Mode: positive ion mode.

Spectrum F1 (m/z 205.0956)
146.0598; 13 (C9H8NO+ (loss of C2H5NO)) | 188.0706; 100 (C11H10NO2+ (loss of NH3))
189.0750; 11 | 205.0971; 28 (C11H13N2O2+ (precursor))
Result: Level 2: Tryptophan | C11H12N2O2 | [M+H]+ | NC(Cc1c[nH]c2ccccc12)C(=O)O Alternative with the same formula: O=C(O)CNCc1c[nH]c2ccccc12. Class: Indoles and derivatives. Retention 1.2 min.

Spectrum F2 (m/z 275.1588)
83.0627; 4 | 84.0431; 5 (C4H6NO+)
101.0665; 5 | 111.0801; 25 (C7H11O+)
112.0822; 4 | 116.0334; 5 (C4H6NO3+)
128.1075; 8 (C7H14NO+) | 129.0649; 17 (C5H9N2O2+)
130.0484; 26 (C5H8NO3+) | 147.0741; 18
154.0953; 5 | 169.0726; 5
173.0544; 8 (C6H9N2O4+) | 212.1191; 5
239.1395; 8 (C12H19N2O3+ (loss of 2 H2O)) | 240.1188; 19
257.1483; 100 (C12H21N2O4+ (loss of H2O)) | 258.1560; 19
275.1571; 15 (C12H23N2O5+ (precursor))
Result: Composition C12H23N2O5+; not identified further. Likely class: Carboxylic acids and derivatives. Confidence 0.99. Retention 1.9 min.

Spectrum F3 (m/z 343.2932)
240.2323; 100 (C15H30NO+) | 241.2361; 22
343.2955; 23 (C19H39N2O3+ (precursor))
Result: Composition C19H39N2O3+; not identified further. Likely class: Carboxylic acids and derivatives. Confidence 0.93. Retention 4.7 min.

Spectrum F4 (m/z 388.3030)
85.0293; 15 (C4H5O2+) | 95.0836; 17
144.1025; 14 (C7H14NO2+) | 161.0976; 14 (C11H13O+)
208.0810; 14 | 223.9394; 15
249.0591; 14 | 264.0917; 17
272.9778; 14 | 282.1179; 18
295.1635; 24 | 301.0949; 15
321.1284; 18 | 322.3787; 21
350.8461; 16 | 368.2302; 19
371.1594; 15 | 377.6911; 21
378.0550; 16 | 378.6515; 17
386.2576; 14 | 388.3062; 100 (C21H42NO5+ (precursor))
Result: CAR 14:0;O, C21H41NO5, [M+H]+; acylcarnitine by its class-specific fragments. Retention 4.9 min.

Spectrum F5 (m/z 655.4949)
97.1005; 7 (C7H13+) | 101.0941; 5
115.0813; 5 | 115.1111; 28 (C7H15O+)
117.0909; 19 (C6H13O2+) | 117.1268; 6 (C7H17O+)
173.1528; 100 (C10H21O2+) | 174.1569; 12
175.1342; 19 (C9H19O3+) | 191.1663; 11 (C10H23O3+)
231.1931; 52 (C13H27O3+) | 233.1743; 14 (C12H25O4+)
289.2409; 13 (C16H33O4+) | 307.2208; 5
347.2844; 9 | 405.3081; 5
407.3009; 9 (C21H43O7+) | 551.3398; 5
575.4219; 6 (C31H59O9+ (loss of C3H12O2)) | 652.4138; 6
653.4193; 6 | 655.4872; 13
Result: C34H71O11+; most likely C34H70O11 as [M+H]+. No structure assigned. Likely class: Organooxygen compounds. Confidence 0.92. Retention 6.8 min.
Candidates for C34H70O11 [M+H]+, with the chance of each: CCCCOC(C)COC(C)COC(C)COC(C)COC(C)COC(C)COC(C)COC(C)COC(C)COC(C)CO (23%); CCCCOCC(C)OCC(C)OCC(C)OCC(C)OCC(C)OCC(C)OCC(C)OCC(C)OCC(C)OCC(C)O (in silico) (8%); not listed (69%)

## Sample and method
Mass spectrometer: maXis
Method: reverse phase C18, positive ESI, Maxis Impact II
Run type: pooled QC
Project: Lululemon clothes study
